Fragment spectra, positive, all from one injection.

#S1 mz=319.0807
133.028, 28 (C8H5O2+ (loss of C8H10O5)) | 137.060, 9 (C8H9O2+ (loss of C8H6O5)) | 139.039, 8 (C7H7O3+ (loss of C9H8O4)) | 151.039, 23 (C8H7O3+ (loss of C8H8O4)) | 153.018, 36 (C7H5O4+ (loss of C9H10O3)) | 153.055, 54 (C8H9O3+ (loss of C8H6O4)) | 165.055, 28 (C9H9O3+ (loss of C7H6O4)) | 166.062, 11 (C9H10O3+•) | 169.049, 31 (C8H9O4+ (loss of C8H6O3)) | 179.034, 89 (C9H7O4+ (loss of C7H8O3)) | 193.049, 8 (C10H9O4+ (loss of C6H6O3)) | 245.081, 100 (C14H13O4+ (loss of C2H2O3)) | 246.084, 8 | 255.065, 7 (C15H11O4+ (loss of CH2O2 + H2O)) | 273.075, 17 (C15H13O5+ (loss of CH2O2)) | 291.086, 26 (C15H15O6+ (loss of CO)) | 301.070, 25 (C16H13O6+ (loss of H2O)) | 319.081, 28 (precursor)
Assignment: Ion C16H15O7+, likely [M+H]+ of C16H14O7; structure open. (p = 0.99). RT 548 s.

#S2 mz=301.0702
137.023, 15 (C7H5O3+ (loss of C9H8O3)) | 149.060, 6 (C9H9O2+ (loss of C7H4O4)) | 153.054, 11 (C8H9O3+ (loss of C8H4O3)) | 175.039, 6 (C10H7O3+ (loss of C6H6O3)) | 177.054, 8 (C10H9O3+ (loss of C6H4O3)) | 181.064, 12 (C13H9O+ (loss of C3H4O5)) | 193.049, 9 (C10H9O4+ (loss of C6H4O2)) | 201.054, 28 (C12H9O3+ (loss of C4H4O3)) | 213.091, 9 (C14H13O2+ (loss of C2O4)) | 219.065, 28 (C12H11O4+ (loss of C4H2O2)) | 220.069, 7 | 241.049, 10 (C14H9O4+ (loss of C2H4O2)) | 241.085, 12 | 245.081, 41 (C14H13O4+ (loss of C2O2)) | 269.044, 11 (C15H9O5+ (loss of CH4O)) | 273.076, 9 (C15H13O5+ (loss of CO)) | 286.047, 13 (C15H10O6+•) | 301.070, 100 (precursor)
Assignment: The ion is C16H13O6+. (p = 1.00). RT 528 s.

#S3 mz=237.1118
57.070, 5 (C4H9+ (loss of C9H8O4)) | 89.059, 29 (C4H9O2+ (loss of C9H8O2)) | 131.085, 10 (C10H11+ (loss of C3H6O4)) | 151.039, 5 (C8H7O3+ (loss of C5H10O)) | 157.064, 6 (C11H9O+ (loss of C2H8O3)) | 159.080, 20 (C11H11O+ (loss of C2H6O3)) | 174.067, 18 (C11H10O2+•) | 175.075, 11 (C11H11O2+ (loss of C2H6O2)) | 177.055, 5 (C10H9O3+ (loss of C3H8O)) | 189.091, 93 (C12H13O2+ (loss of CH4O2)) | 191.070, 6 (C11H11O3+ (loss of C2H6O)) | 191.107, 6 (C12H15O2+ (loss of CH2O2)) | 193.050, 21 (C10H9O4+ (loss of C3H8)) | 195.053, 19 | 201.091, 36 (C13H13O2+ (loss of 2 H2O)) | 219.066, 53 | 219.101, 100 (C13H15O3+ (loss of H2O)) | 220.104, 6
Assignment: Ion C13H17O4+, likely [M+H]+ of C13H16O4; structure open. (p = 0.95). RT 530 s.
Possible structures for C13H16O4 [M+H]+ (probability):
COc1cc(C2OCC3COCC32)ccc1O 28%
COc1cc(C23COCC2COC3)ccc1O 14%
other 58%

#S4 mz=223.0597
97.969, 1 | 107.049, 4 (C7H7O+ (loss of C4H4O4)) | 113.964, 4 | 135.044, 2 (C8H7O2+ (loss of C3H4O3)) | 137.964, 1 | 141.958, 4 | 149.023, 40 (C8H5O3+ (loss of C3H6O2)) | 150.027, 2 | 163.039, 6 (C9H7O3+ (loss of C2H4O2)) | 177.054, 5 (C10H9O3+ (loss of CH2O2)) | 180.078, 1 | 190.026, 6 (C10H6O4+•) | 192.078, 2 | 195.065, 2 (C10H11O4+ (loss of CO)) | 195.102, 2 | 207.029, 1 | 208.036, 11 (C10H8O5+•) | 223.060, 100 (precursor)
Assignment: The ion is C11H11O5+. (p = 1.00). RT 525 s.

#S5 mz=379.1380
137.059, 10 (C8H9O2+) | 153.054, 2 | 164.046, 2 | 167.070, 13 (C9H11O3+) | 179.070, 19 (C10H11O3+) | 181.049, 76 (C9H9O4+ (loss of C10H14O4)) | 181.084, 10 | 182.053, 2 | 186.222, 3 | 192.041, 35 (C10H8O4+•) | 192.078, 3 | 193.048, 9 (C10H9O4+ (loss of C9H14O4)) | 207.065, 100 (C11H11O4+ (loss of C8H12O4)) | 208.069, 5 | 241.086, 7 (C15H13O3+ (loss of C4H10O5)) | 269.082, 2 | 273.111, 7 (C16H17O4+ (loss of C3H6O4)) | 301.107, 10 (C17H17O5+ (loss of C2H6O3))
Assignment: Ion C19H23O8+, likely [M+H]+ of C19H22O8; structure open. (p = 0.93). RT 523 s.
Possible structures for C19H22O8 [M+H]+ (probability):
COc1cc(C(=O)C(CO)c2cc(OC)c(O)c(OC)c2)cc(OC)c1O 18%
COc1cc(C(=O)C(CO)Oc2c(OC)cccc2OC)cc(OC)c1O 7%
other 75%

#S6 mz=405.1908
107.049, 6 (C7H7O+) | 119.049, 6 (C8H7O+) | 131.049, 8 (C9H7O+) | 133.065, 9 (C9H9O+) | 137.060, 6 (C8H9O2+) | 147.044, 43 (C9H7O2+) | 149.060, 6 (C9H9O2+) | 161.060, 41 (C10H9O2+) | 163.075, 14 (C10H11O2+) | 167.070, 100 (C9H11O3+) | 168.074, 6 | 177.055, 6 (C10H9O3+) | 179.070, 89 (C10H11O3+) | 180.074, 8 | 181.086, 7 (C10H13O3+) | 193.086, 16 (C11H13O3+) | 203.070, 16 (C12H11O3+) | 299.092, 6
Assignment: The ion is C22H29O7+. (p = 1.00). RT 539 s.
Possible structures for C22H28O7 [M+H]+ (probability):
COCC=Cc1ccc(OC(CO)C(OC)c2ccc(O)c(OC)c2)c(OC)c1 5%
C=CCc1cc(OC)c(OC(C)C(O)c2cc(OC)c(O)c(OC)c2)c(OC)c1 5%
COCC=Cc1ccc(OC(COC)C(O)c2ccc(O)c(OC)c2)c(OC)c1 4%
other 86%

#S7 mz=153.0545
65.039, 3 | 73.065, 35 | 74.068, 3 | 89.060, 20 | 90.063, 2 | 93.033, 4 (C6H5O+ (loss of C2H4O2)) | 95.049, 2 | 110.036, 3 | 111.044, 3 | 111.968, 2 | 117.091, 6 | 123.044, 74 (C7H7O2+ (loss of CH2O)) | 124.047, 4 | 125.060, 17 (C7H9O2+ (loss of CO)) | 135.101, 13 | 136.105, 2 | 151.039, 2 | 153.054, 100 (precursor)
Assignment: The ion is C8H9O3+. (p = 1.00). RT 545 s.
Possible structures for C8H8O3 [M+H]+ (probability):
Vanillin, COc1cc(C=O)ccc1O 19%
2-(methoxymethyl)cyclohexa-2,5-diene-1,4-dione, COCC1=CC(=O)C=CC1=O 12%
3,4-Methylenedioxyanisole, COc1ccc2c(c1)OCO2 8%
4-Hydroxy-2-methoxybenzaldehyde, COc1cc(O)ccc1C=O 6%
COc1cccc2c1OCO2 4%
other 51%

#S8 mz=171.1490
55.054, 6 (C4H7+ (loss of C5H12N2O)) | 69.033, 7 (C4H5O+ (loss of C5H14N2)) | 69.070, 6 (C5H9+ (loss of C4H10N2O)) | 72.044, 40 (C3H6NO+ (loss of C6H13N)) | 72.937, 5 | 83.049, 9 (C5H7O+ (loss of C4H12N2)) | 83.085, 9 (C6H11+ (loss of C3H8N2O)) | 89.071, 59 (C3H9N2O+ (loss of C6H10)) | 89.939, 7 | 93.070, 9 (C7H9+ (loss of C2H10N2O)) | 107.085, 11 (C8H11+ (loss of CH8N2O)) | 109.065, 6 | 111.080, 6 (C7H11O+ (loss of C2H8N2)) | 115.039, 8 | 125.096, 52 (C8H13O+ (loss of CH6N2)) | 130.966, 17 | 153.091, 20 | 171.149, 100 (precursor)
Assignment: Ion C9H19N2O+, likely [M+H]+ of C9H18N2O; structure open. (p = 0.94). RT 543 s.

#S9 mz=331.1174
91.054, 100 (C7H7+) | 98.984, 55 | 137.060, 77 (C8H9O2+ (loss of C10H10O4)) | 149.023, 50 (C8H5O3+ (loss of C10H14O3)) | 149.060, 35 (C9H9O2+ (loss of C9H10O4)) | 151.038, 23 (C8H7O3+ (loss of C10H12O3)) | 151.075, 10 (C9H11O2+ (loss of C9H8O4)) | 165.055, 16 (C9H9O3+ (loss of C9H10O3)) | 167.070, 10 (C9H11O3+ (loss of C9H8O3)) | 193.086, 10 (C11H13O3+ (loss of C7H6O3)) | 207.101, 17 (C12H15O3+ (loss of C6H4O3)) | 208.109, 11 (C12H16O3+•) | 211.075, 12 (C14H11O2+ (loss of C4H8O4)) | 223.060, 61 (C11H11O5+ (loss of C7H8O)) | 224.064, 17 | 239.070, 31 (C15H11O3+ (loss of C3H8O3)) | 267.067, 9 (C16H11O4+ (loss of C2H8O2)) | 331.117, 31 (precursor)
Assignment: Ion C18H19O6+, likely [M+H]+ of C18H18O6; structure open. (p = 0.90). RT 542 s.

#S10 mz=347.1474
75.026, 49 | 93.036, 3 | 117.073, 7 | 133.064, 6 (C9H9O+) | 137.059, 7 (C8H9O2+) | 149.060, 8 (C9H9O2+ (loss of C10H14O4)) | 153.055, 5 (C8H9O3+ (loss of C11H14O3)) | 161.059, 3 | 167.070, 100 (C9H11O3+ (loss of C10H12O3)) | 168.074, 3 | 177.055, 5 (C10H9O3+ (loss of C9H14O3)) | 193.049, 8 (C10H9O4+ (loss of C9H14O2)) | 193.086, 26 (C11H13O3+ (loss of C8H10O3)) | 264.979, 3 | 286.219, 28 | 287.220, 10 | 304.229, 12 | 305.234, 3
Assignment: Ion C19H23O6+, likely [M+H]+ of C19H22O6; structure open. (p = 0.92). RT 536 s.

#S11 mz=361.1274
51.946, 7 | 57.068, 7 | 97.028, 9 (C5H5O2+) | 131.142, 6 | 137.059, 28 (C8H9O2+) | 151.038, 12 (C8H7O3+) | 153.054, 14 (C8H9O3+) | 163.075, 17 (C10H11O2+ (loss of C9H10O5)) | 167.070, 100 (C9H11O3+ (loss of C10H10O4)) | 178.179, 10 | 179.069, 14 (C10H11O3+ (loss of C9H10O4)) | 181.050, 18 (C9H9O4+ (loss of C10H12O3)) | 193.049, 9 (C10H9O4+ (loss of C9H12O3)) | 195.065, 30 (C10H11O4+ (loss of C9H10O3)) | 207.065, 15 (C11H11O4+ (loss of C8H10O3)) | 249.112, 8 (C14H17O4+ (loss of C5H4O3)) | 343.079, 16 | 356.243, 8
Assignment: Ion C19H21O7+, likely [M+H]+ of C19H20O7; structure open. (p = 0.96). RT 527 s.

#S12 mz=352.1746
109.101, 7 (C8H13+) | 127.112, 3 | 131.049, 2 | 137.060, 88 (C8H9O2+) | 138.063, 3 | 163.075, 17 (C10H11O2+ (loss of C8H15NO4)) | 167.070, 100 (C9H11O3+ (loss of C9H15NO3)) | 168.074, 4 | 193.086, 4 (C11H13O3+ (loss of C7H13NO3))
Assignment: Ion C18H26NO6+, likely [M+NH4]+ of C18H22O6; structure open. Class: Linear 1,3-diarylpropanoids. (p = 0.99). RT 546 s.
Possible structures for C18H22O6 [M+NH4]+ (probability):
COc1cc(O)c(CC(O)Cc2ccc(O)c(OC)c2)c(OC)c1 45%
other 55%

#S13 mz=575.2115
79.054, 6 (C6H7+) | 107.049, 17 (C7H7O+) | 109.065, 17 (C7H9O+) | 133.028, 11 (C8H5O2+) | 135.044, 23 (C8H7O2+) | 137.060, 100 (C8H9O2+) | 149.059, 24 (C9H9O2+) | 165.055, 53 (C9H9O3+) | 167.070, 95 (C9H11O3+) | 181.049, 6 (C9H9O4+) | 197.081, 95 (C10H13O4+) | 213.091, 4 (C14H13O2+) | 243.101, 10 (C15H15O3+) | 273.112, 18 (C16H17O4+) | 301.106, 26 (C17H17O5+) | 331.116, 85 (C18H19O6+) | 379.153, 4 (C23H23O5+ (loss of C6H12O7)) | 397.164, 15 (C23H25O6+ (loss of C6H10O6))
Assignment: Ion C29H35O12+, likely [M+H]+ of C29H34O12; structure open. (p = 0.92). RT 541 s.

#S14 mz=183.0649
72.937, 2 | 77.038, 3 | 95.049, 18 (C6H7O+ (loss of C3H4O3)) | 97.969, 8 | 113.964, 18 | 123.044, 14 (C7H7O2+ (loss of C2H4O2)) | 124.052, 6 | 137.060, 3 | 139.075, 31 (C8H11O2+ (loss of CO2)) | 140.047, 7 | 141.958, 6 | 151.039, 100 (C8H7O3+ (loss of CH4O)) | 152.042, 6 | 155.070, 8 (C8H11O3+ (loss of CO)) | 165.054, 6 (C9H9O3+ (loss of H2O)) | 183.065, 12 (precursor)
Assignment: Ion C9H11O4+, likely [M+H]+ of C9H10O4; structure open. (p = 0.95). RT 549 s.

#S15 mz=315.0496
91.054, 7 | 123.008, 10 | 149.023, 6 (C8H5O3+ (loss of C8H6O4)) | 149.059, 8 | 151.002, 12 | 164.046, 14 | 216.041, 8 | 241.049, 5 (C14H9O4+ (loss of C2H2O3)) | 244.036, 5 | 255.028, 80 | 256.032, 6 | 259.060, 13 (C14H11O5+ (loss of C2O2)) | 269.045, 8 (C15H9O5+ (loss of CH2O2)) | 283.024, 13 | 287.055, 63 (C15H11O6+ (loss of CO)) | 288.057, 5 | 300.026, 18 (C15H8O7+•) | 315.049, 100 (precursor)
Assignment: Ion C16H11O7+, likely [M+H]+ of C16H10O7; structure open. (p = 0.91). RT 549 s.

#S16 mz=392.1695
97.028, 9 (C5H5O2+) | 121.065, 18 (C8H9O+) | 137.059, 100 (C8H9O2+) | 149.023, 97 (C8H5O3+) | 150.027, 11 | 151.038, 9 (C8H7O3+) | 167.070, 11 (C9H11O3+) | 177.055, 11 (C10H9O3+) | 191.070, 20 (C11H11O3+) | 249.091, 18 (C17H13O2+ (loss of C3H13NO5)) | 255.101, 6 (C16H15O3+ (loss of C4H11NO4)) | 256.109, 62 (C16H16O3+•) | 270.089, 10 (C16H14O4+•) | 277.086, 26 (C18H13O3+ (loss of C2H13NO4)) | 278.091, 6 | 285.111, 43 (C17H17O4+ (loss of C3H9NO3)) | 294.088, 10 | 309.112, 59 (C19H17O4+ (loss of CH9NO3))
Assignment: Ion C20H26NO7+, likely [M+NH4]+ of C20H22O7; structure open. (p = 0.93). RT 542 s.

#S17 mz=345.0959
75.026, 42 | 135.102, 13 | 137.023, 16 (C7H5O3+) | 137.060, 18 (C8H9O2+) | 153.054, 28 (C8H9O3+ (loss of C10H8O4)) | 163.039, 48 (C9H7O3+ (loss of C9H10O4)) | 191.034, 100 (C10H7O4+ (loss of C8H10O3)) | 192.041, 12 (C10H8O4+•) | 193.049, 24 (C10H9O4+ (loss of C8H8O3)) | 195.065, 19 (C10H11O4+ (loss of C8H6O3)) | 217.049, 7 (C12H9O4+ (loss of C6H8O3)) | 253.085, 5 (C16H13O3+ (loss of C2H4O4)) | 258.976, 5 | 286.219, 21 | 289.107, 12 (C16H17O5+ (loss of C2O2)) | 299.090, 13 (C17H15O5+ (loss of CH2O2)) | 304.231, 12 | 327.085, 16 (C18H15O6+ (loss of H2O))
Assignment: Ion C18H17O7+, likely [M+H]+ of C18H16O7; structure open. (p = 0.93). RT 534 s.

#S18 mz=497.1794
131.049, 4 | 133.028, 3 | 137.060, 100 (C8H9O2+) | 149.060, 3 | 151.039, 46 (C8H7O3+) | 153.054, 16 (C8H9O3+) | 161.060, 10 (C10H9O2+) | 162.067, 8 | 165.055, 12 (C9H9O3+) | 167.070, 9 (C9H11O3+) | 169.050, 4 | 177.054, 4 | 259.097, 4 | 271.096, 4 | 299.092, 7 (C17H15O5+ (loss of C10H14O4)) | 301.107, 10 (C17H17O5+ (loss of C10H12O4)) | 311.091, 9 (C18H15O5+ (loss of C9H14O4)) | 313.106, 7 (C18H17O5+ (loss of C9H12O4))
Assignment: The ion is C27H29O9+. (p = 0.96). RT 548 s.

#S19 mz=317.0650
151.002, 1 | 153.018, 8 (C7H5O4+ (loss of C9H8O3)) | 153.054, 2 (C8H9O3+ (loss of C8H4O4)) | 191.034, 3 (C10H7O4+ (loss of C6H6O3)) | 192.041, 2 | 193.049, 2 (C10H9O4+ (loss of C6H4O3)) | 229.049, 3 (C13H9O4+ (loss of C3H4O3)) | 239.033, 2 | 257.044, 12 (C14H9O5+ (loss of C2H4O2)) | 261.076, 2 (C14H13O5+ (loss of C2O2)) | 269.080, 4 | 271.059, 4 (C15H11O5+ (loss of CH2O2)) | 285.039, 22 (C15H9O6+ (loss of CH4O)) | 286.042, 2 | 287.091, 3 | 299.054, 5 (C16H11O6+ (loss of H2O)) | 302.041, 4 (C15H10O7+•) | 317.065, 100 (precursor)
Assignment: The ion is C16H13O7+. Class: Isoflavonoids. (p = 1.00). RT 538 s.

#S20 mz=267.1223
97.028, 5 (C5H5O2+ (loss of C9H14O3)) | 98.984, 6 | 129.070, 4 | 131.085, 9 (C10H11+ (loss of C4H8O5)) | 157.064, 5 (C11H9O+ (loss of C3H10O4)) | 159.080, 21 (C11H11O+ (loss of C3H8O4)) | 161.096, 8 (C11H13O+ (loss of C3H6O4)) | 171.080, 3 | 187.075, 19 (C12H11O2+ (loss of C2H8O3)) | 189.091, 10 (C12H13O2+ (loss of C2H6O3)) | 199.074, 4 | 203.070, 3 | 204.078, 9 | 219.101, 6 (C13H15O3+ (loss of CH4O2)) | 221.116, 6 (C13H17O3+ (loss of CH2O2)) | 231.101, 9 (C14H15O3+ (loss of 2 H2O)) | 249.112, 100 (C14H17O4+ (loss of H2O)) | 250.115, 9
Assignment: Ion C14H19O5+, likely [M+H]+ of C14H18O5; structure open. (p = 0.93). RT 526 s.

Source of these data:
The study covers: Aspergillaceae sp., Meruliaceae sp.
Acquired on: Q Exactive Plus
Preparation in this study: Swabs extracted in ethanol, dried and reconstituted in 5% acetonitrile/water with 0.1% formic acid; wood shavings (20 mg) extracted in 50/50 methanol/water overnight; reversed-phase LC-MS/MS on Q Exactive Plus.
Material: unwetted wood shavings
Extract: 50/50 methanol/water
Project: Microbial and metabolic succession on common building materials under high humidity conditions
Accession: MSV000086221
